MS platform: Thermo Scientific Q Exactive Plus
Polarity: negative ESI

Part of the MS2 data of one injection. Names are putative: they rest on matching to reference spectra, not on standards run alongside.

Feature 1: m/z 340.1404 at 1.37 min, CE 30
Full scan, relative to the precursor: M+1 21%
72.0091:3
119.0501:4
159.0663:29 C7H11O4-
163.0404:10 C9H7O3-
180.0665:100 C9H10NO3-
181.0702:4
Annotation: Ion formula C16H22NO7-; adduct and structure open. Likely class: Carboxylic acids and derivatives.

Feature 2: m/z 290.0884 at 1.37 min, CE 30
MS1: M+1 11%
61.9884:10
87.0087:21 C3H3O3-
101.0244:2
128.0353:100 C5H6NO3-
168.0664:2
170.0455:8 C7H8NO4-
171.0292:3
189.0404:5 C7H9O6-
200.0565:59 C8H10NO5-
212.0562:4 C9H10NO5-
230.0678:4
254.0672:4
272.0766:6 C11H14NO7-
290.0879:22 C11H16NO8- precursor
Annotation: C11H16NO8-; most likely C11H17NO8 as [M-H]-. No structure assigned. Likely class: Carboxylic acids and derivatives.
Chance of each structure for C11H17NO8 [M-H]-: N-Fructosyl pyroglutamate, O=C(O)C1CCC(=O)N1CC1(O)OC(CO)C(O)C1O 30%; O=C(O)C1CCC(=O)N1CC1(O)OCC(O)C(O)C1O 17%; O=C(CN1C(=O)CCC1C(=O)O)C(O)C(O)C(O)CO 5%; none of these 48%

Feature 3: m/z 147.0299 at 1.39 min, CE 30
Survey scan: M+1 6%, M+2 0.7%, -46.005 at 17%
57.0345:14 C3H5O-
71.0503:9
85.0295:43 C4H5O2-
87.0087:21 C3H3O3-
101.0244:21 C4H5O3-
102.9488:6
103.0401:26 C4H7O3-
129.0193:100 C5H5O4-
130.0220:3
147.0299:34 C5H7O5- precursor
Annotation: Ion formula C5H7O5-; adduct and structure open. Likely class: Hydroxy acids and derivatives.

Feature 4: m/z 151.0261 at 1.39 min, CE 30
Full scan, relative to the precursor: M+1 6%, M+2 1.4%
54.0118:1
67.8825:7
67.8866:4
108.0203:26 C4H2N3O-
126.0309:2
151.0262:100 C5H3N4O2- precursor
Annotation: Ion formula C5H3N4O2-; adduct and structure open. May be an in-source fragment.

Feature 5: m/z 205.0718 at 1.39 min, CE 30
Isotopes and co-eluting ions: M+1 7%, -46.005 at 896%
69.0517:4
69.0550:3
71.0247:2
87.0088:12 C3H3O3-
99.0451:5 C5H7O2-
101.0243:3
111.0086:27 C5H3O3-
119.0170:4
120.0123:5
121.0295:4 C7H5O2-
123.0452:4
125.0244:16 C6H5O3-
143.0350:7 C6H7O4-
145.0142:9 C5H5O5-
159.0662:100 C7H11O4-
160.0700:2
187.0249:5
205.0718:2 C8H13O6- precursor
Annotation: Ion formula C8H13O6-; adduct and structure open.

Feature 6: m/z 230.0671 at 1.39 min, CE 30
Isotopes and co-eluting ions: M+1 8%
72.0455:10 C3H6NO-
74.0248:15 C2H4NO2-
82.0296:28 C4H4NO-
83.0139:14 C4H3O2-
98.0246:46 C4H4NO2-
102.0559:100 C4H8NO2-
113.0355:22
114.0923:17 C6H12NO-
116.0716:68 C5H10NO2-
128.0354:17 C5H6NO3-
143.1190:12
168.0665:61 C8H10NO3-
169.0989:17
186.0770:33 C8H12NO4-
187.1087:52
212.0573:17
213.0891:19
230.0669:91 C9H12NO6- precursor
Annotation: Ion formula C9H12NO6-; adduct and structure open.

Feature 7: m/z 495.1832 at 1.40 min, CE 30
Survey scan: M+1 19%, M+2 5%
59.0139:33 C2H3O2-
71.0138:5 C3H3O2-
83.0139:5 C4H3O2-
89.0244:44 C3H5O3-
100.0404:20 C4H6NO2-
101.0243:33 C4H5O3-
119.0349:100 C4H7O4-
142.0509:10 C6H8NO3-
154.0512:9 C7H8NO3-
160.0614:3
184.0616:5 C8H10NO4-
202.0727:7 C8H12NO5-
220.0827:56 C8H14NO6-
345.1305:14 C14H21N2O8-
394.1348:2
405.1514:5 C16H25N2O10-
495.1828:5 C19H31N2O13- precursor
Annotation: Ion formula C19H31N2O13-; adduct and structure open. Likely class: Organooxygen compounds.

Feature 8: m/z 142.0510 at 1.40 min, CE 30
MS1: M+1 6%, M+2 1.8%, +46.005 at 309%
61.9006:12
89.0186:11
92.9216:10
98.0609:10 C5H8NO-
100.0404:100 C4H6NO2-
Annotation: C6H8NO3-; most likely C6H9NO3 as [M-H]-. No structure assigned.
Chance of each structure for C6H9NO3 [M-H]-: 1-acetylazetidine-2-carboxylic acid, CC(=O)N1CCC1C(=O)O 35%; 1-acetylazetidine-3-carboxylic acid, CC(=O)N1CC(C(=O)O)C1 4%; none of these 61%

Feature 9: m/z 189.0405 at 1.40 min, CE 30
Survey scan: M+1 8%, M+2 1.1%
73.0294:3
99.0087:20 C4H3O3-
113.9959:3
129.0193:100 C5H5O4-
174.0169:25 C6H6O6-•
189.0405:32 C7H9O6- precursor
Annotation: Ion formula C7H9O6-; adduct and structure open.

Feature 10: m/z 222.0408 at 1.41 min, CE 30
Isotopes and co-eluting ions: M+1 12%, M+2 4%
89.0068:3
91.0222:15
108.0454:5 C6H6NO-
132.0454:3
134.0248:13 C7H4NO2-
134.0609:4 C8H8NO-
135.0119:22
150.0560:55 C8H8NO2-
151.0602:3
160.0403:77 C9H6NO2-
161.0437:2
162.0196:100
163.0234:7
178.0507:4
222.0406:12 C10H8NO5- precursor
Annotation: Ion formula C10H8NO5-; adduct and structure open.

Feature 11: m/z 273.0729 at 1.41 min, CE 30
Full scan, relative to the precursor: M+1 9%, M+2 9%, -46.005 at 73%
65.0869:4
71.0139:4 C3H3O2-
94.0299:6 C5H4NO-
114.0557:6 C5H8NO2-
117.0192:23 C4H5O4-
130.0881:4
136.0400:5 C7H6NO2-
139.0402:6 C7H7O3-
151.0518:4 C7H7N2O2-
175.9311:4
184.0614:22 C8H10NO4-
195.0789:5
201.9629:4
213.1261:7
219.9724:3
227.0674:100 C9H11N2O5-
229.9582:8
230.1147:5
Annotation: Ion formula C10H13N2O7-; adduct and structure open.

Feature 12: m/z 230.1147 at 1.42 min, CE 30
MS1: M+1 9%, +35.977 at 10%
74.0248:8 C2H4NO2-
82.0298:5 C4H4NO-
98.0246:33 C4H4NO2-
102.0559:16 C4H8NO2-
113.0357:33 C4H5N2O2-
115.0037:11 C4H3O4-
116.0716:100 C5H10NO2-
127.0872:17 C6H11N2O-
168.0672:12 C8H10NO3-
169.0986:10 C8H13N2O2-
186.0230:9
186.0778:5 C8H12NO4-
186.1140:6
187.1087:17 C8H15N2O3-
196.0618:5
212.0928:8
213.0880:28 C9H13N2O4-
230.1158:47 C9H16N3O4- precursor
Annotation: Ion formula C9H16N3O4-; adduct and structure open. Likely class: Carboxylic acids and derivatives.

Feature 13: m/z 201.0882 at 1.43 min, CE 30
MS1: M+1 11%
68.0400:51
68.0441:19
72.0454:48 C3H6NO-
79.9573:25
88.0402:26 C3H6NO2-
117.0192:31 C4H5O4-
127.0511:65 C5H7N2O2-
128.0354:23 C5H6NO3-
129.0672:19 C5H9N2O2-
129.1034:16 C6H13N2O-
130.0872:93 C6H12NO2-
139.0400:13 C7H7O3-
139.0872:50 C7H11N2O-
142.0506:14 C6H8NO3-
145.0622:44 C5H9N2O3-
157.1354:19
183.0779:37 C8H11N2O3-
201.0885:100 C8H13N2O4- precursor
Annotation: Ion formula C8H13N2O4-; adduct and structure open. Likely class: Carboxylic acids and derivatives.

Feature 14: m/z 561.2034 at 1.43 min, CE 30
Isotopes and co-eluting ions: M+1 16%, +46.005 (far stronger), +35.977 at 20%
59.0139:14 C2H3O2-
71.0139:75 C3H3O2-
73.0295:48 C3H5O2-
83.0140:11 C4H3O2-
87.0088:5 C3H3O3-
89.0244:18 C3H5O3-
97.0295:28 C5H5O2-
101.0244:71 C4H5O3-
113.0245:10 C5H5O3-
115.0400:5 C5H7O3-
117.0556:19 C5H9O3-
125.0246:11 C6H5O3-
143.0350:19 C6H7O4-
161.0456:100 C6H9O5-
237.0985:22 C9H17O7-
279.1089:18 C11H19O8-
321.1192:6 C13H21O9-
441.1603:16 C17H29O13-
Annotation: C21H37O17-; most likely C21H38O17 as [M-H]-. No structure assigned. Likely class: Organooxygen compounds.

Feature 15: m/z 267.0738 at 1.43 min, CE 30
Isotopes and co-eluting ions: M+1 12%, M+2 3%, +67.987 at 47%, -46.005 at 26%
61.9881:4
135.0312:100 C5H3N4O-
267.0736:72 C10H11N4O5- precursor
Annotation: Ion formula C10H11N4O5-; adduct and structure open.

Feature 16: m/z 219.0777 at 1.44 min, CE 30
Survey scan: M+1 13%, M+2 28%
71.0140:8 C3H3O2-
74.0246:21 C2H4NO2-
86.0246:40 C3H4NO2-
88.0402:19 C3H6NO2-
97.0295:19 C5H5O2-
132.0455:36 C8H6NO-
144.0457:33 C9H6NO-
145.8287:10
157.0770:100 C10H9N2-
158.0612:15 C10H8NO-
159.0303:10
219.0773:59 C11H11N2O3- precursor
Annotation: Ion formula C11H11N2O3-; adduct and structure open.

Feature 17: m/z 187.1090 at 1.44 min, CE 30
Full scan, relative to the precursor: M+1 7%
59.0137:5 C2H3O2-
69.0801:3
73.0406:4 C2H5N2O-
87.0563:3 C3H7N2O-
99.0451:5 C5H7O2-
100.0767:4 C5H10NO-
102.0561:13 C4H8NO2-
116.0716:14 C5H10NO2-
125.0242:14
126.0925:4 C7H12NO-
128.0354:15 C5H6NO3-
130.0872:16 C6H12NO2-
143.0360:2
143.1189:54 C7H15N2O-
144.0670:6 C6H10NO3-
146.0462:2
170.0460:5
187.1089:100 C8H15N2O3- precursor
Annotation: C8H15N2O3-; most likely C8H16N2O3 as [M-H]-. No structure assigned.
Chance of each structure for C8H16N2O3 [M-H]-: Gly-Leu, CC(C)CC(NC(=O)CN)C(=O)O 29%; Gly-Ile, CCC(C)C(NC(=O)CN)C(=O)O 11%; Ala-Val, CC(N)C(=O)NC(C(=O)O)C(C)C 4%; none of these 56%

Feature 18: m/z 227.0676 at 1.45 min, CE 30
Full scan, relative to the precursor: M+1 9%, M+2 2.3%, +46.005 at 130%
51.9684:3
66.0348:6 C4H4N-
93.0213:3
94.0298:45 C5H4NO-
98.0247:5
114.0564:4
136.0404:10 C7H6NO2-
137.0363:3 C6H5N2O2-
159.0666:4
184.0615:100 C8H10NO4-
185.1124:3
227.0682:31 C9H11N2O5- precursor
Annotation: [M-H]-, C9H12N2O5, O=c1nc(O)ccn1C1CC(O)C(CO)O1, deoxyuridine [level 2]

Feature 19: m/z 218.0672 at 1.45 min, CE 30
71.0136:6 C3H3O2-
71.0501:8 C4H7O-
73.0298:5 C3H5O2-
74.0247:12 C2H4NO2-
88.0404:100 C3H6NO2-
89.0244:12 C3H5O3-
112.0403:8 C5H6NO2-
117.0193:12 C4H5O4-
118.0509:19 C4H8NO3-
128.0356:18 C5H6NO3-
138.0561:6 C7H8NO2-
146.0457:5 C5H8NO4-
146.0822:45 C6H12NO3-
156.0301:23 C6H6NO4-
156.0672:8 C7H10NO3-
174.0775:7 C7H12NO4-
200.0571:10 C8H10NO5-
218.0673:13 C8H12NO6- precursor
Annotation: Ion formula C8H12NO6-; adduct and structure open.

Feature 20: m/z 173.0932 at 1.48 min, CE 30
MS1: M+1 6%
73.0406:16 C2H5N2O-
100.0766:2 C5H10NO-
111.0086:3
116.0715:71 C5H10NO2- (*NC(C(=O)O)C(C)C)
127.0877:2 C6H11N2O-
128.9644:3
129.1032:78 C6H13N2O-
130.1068:2
173.0931:100 C7H13N2O3- precursor
Annotation: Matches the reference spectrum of Gly-Val. Formula C7H14N2O3, ion [M-H]-, structure CC(C)C(NC(=O)CN)C(=O)O. Compound class: Carboxylic acids and derivatives.

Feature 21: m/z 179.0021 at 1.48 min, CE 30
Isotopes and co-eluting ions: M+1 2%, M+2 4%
59.0138:4 C2H3O2-
71.0138:5 C3H3O2-
72.0091:8
87.0087:22 C3H3O3-
89.0242:2
90.9858:100 C2H3O2S-
93.0344:6
119.0500:16
134.9877:2
135.0119:9 C4H7O3S-
161.0454:2
163.0401:26
179.0015:13 C5H7O5S- precursor
Annotation: Ion formula C5H7O5S-; adduct and structure open.

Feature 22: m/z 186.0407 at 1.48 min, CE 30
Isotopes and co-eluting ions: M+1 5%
58.0298:3
98.0610:8 C5H8NO-
100.0403:100 C4H6NO2-
125.0243:8 C6H5O3-
130.0873:6
142.0508:30 C6H8NO3-
143.1189:15
Annotation: C7H8NO5-; most likely C7H9NO5 as [M-H]-. No structure assigned.
Chance of each structure for C7H9NO5 [M-H]-: 2-acetamidopent-2-enedioic acid, CC(=O)NC(=CCC(=O)O)C(=O)O 18%; Macpca, O=C(O)CC(=O)NC1(C(=O)O)CC1 15%; none of these 67%

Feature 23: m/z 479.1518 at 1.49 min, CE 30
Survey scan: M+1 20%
83.0140:5 C4H3O2-
89.0245:43 C3H5O3-
100.0402:42 C4H6NO2-
142.0507:100 C6H8NO3-
292.1042:8 C11H18NO8-
326.0081:6
391.8895:6
Annotation: Tentative composition C18H27N2O13-. Another ion of the same compound would help confirm this.

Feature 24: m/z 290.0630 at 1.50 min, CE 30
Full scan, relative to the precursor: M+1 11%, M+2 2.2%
61.9884:100
87.0090:2
128.0352:13 C5H6NO3-
200.0567:6 C8H10NO5-
Annotation: The ion is best explained as C9H12N3O8-.

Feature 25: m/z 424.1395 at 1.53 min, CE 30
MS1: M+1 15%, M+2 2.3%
96.0089:6 C4H2NO2-
98.0246:40 C4H4NO2-
111.0199:6 C4H3N2O2-
113.0351:7 C4H5N2O2-
148.0438:62 C5H10NO2S-
159.0602:12 C6H11N2OS-
185.0566:28 C7H9N2O4-
186.0598:5
201.0703:5 C8H13N2O2S-
228.0342:8 C9H10NO4S-
230.0499:5 C9H12NO4S-
245.0609:27
262.0863:52 C9H16N3O4S-
317.0815:5 C12H17N2O6S-
334.1078:100 C12H20N3O6S-
346.1060:6
364.1187:8 C13H22N3O7S-
424.1397:72 C15H26N3O9S- precursor
Annotation: C15H26N3O9S-; most likely C15H27N3O9S as [M-H]-. No structure assigned. Likely class: Carboxylic acids and derivatives.
Chance of each structure for C15H27N3O9S [M-H]-: CSCCC(NC(=O)C(CC(N)=O)NCC(=O)C(O)C(O)C(O)CO)C(=O)O (in silico) 18%; none of these 82%

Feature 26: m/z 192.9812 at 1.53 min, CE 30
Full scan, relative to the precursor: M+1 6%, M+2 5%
57.0345:18 C3H5O-
79.9573:56
80.9651:30 HO3S-
97.0292:7 C5H5O2-
113.0244:39 C5H5O3-
120.9963:8 C3H5O3S-
141.0197:10
159.0307:8
164.9866:12 C4H5O5S-
192.9811:100 C5H5O6S- precursor
Annotation: C5H5O6S-; most likely C5H6O6S as [M-H]-. No structure assigned.

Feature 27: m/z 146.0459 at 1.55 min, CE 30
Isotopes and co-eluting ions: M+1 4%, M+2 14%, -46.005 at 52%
51.9684:8
57.0345:16 C3H5O-
71.0501:14 C4H7O-
82.0055:9
85.0293:49 C4H5O2-
87.0087:37 C3H3O3-
101.0244:21 C4H5O3-
102.0560:100 C4H8NO2-
102.9486:12
103.0401:21 C4H7O3-
120.1530:8
128.0352:58 C5H6NO3-
129.0194:86 C5H5O4-
137.0653:9
146.0460:32 C5H8NO4- precursor
Annotation: Ion formula C5H8NO4-; adduct and structure open. Likely class: Carboxylic acids and derivatives.

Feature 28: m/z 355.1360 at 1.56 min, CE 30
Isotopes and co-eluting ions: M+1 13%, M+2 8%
61.9883:100
83.0139:3
89.0244:20 C3H5O3-
101.0241:6 C4H5O3-
130.0871:39 C6H12NO2-
142.0511:4
167.0505:2
172.0979:2
202.1086:14 C9H16NO4-
292.1396:10
Annotation: The ion is best explained as C12H23N2O10-.

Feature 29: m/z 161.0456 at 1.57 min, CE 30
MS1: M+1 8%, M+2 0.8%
57.0346:57 C3H5O-
59.0139:21 C2H3O2-
71.0502:23 C4H7O-
73.0293:9 C3H5O2-
87.0086:2
97.0292:4
99.0451:100 C5H7O2-
100.0484:2
101.0243:33 C4H5O3-
115.0398:17 C5H7O3-
117.0555:24 C5H9O3-
131.0348:2
143.0350:45 C6H7O4-
144.0389:2
161.0455:99 C6H9O5- precursor
Annotation: Ion formula C6H9O5-; adduct and structure open. Likely class: Fatty Acyls.
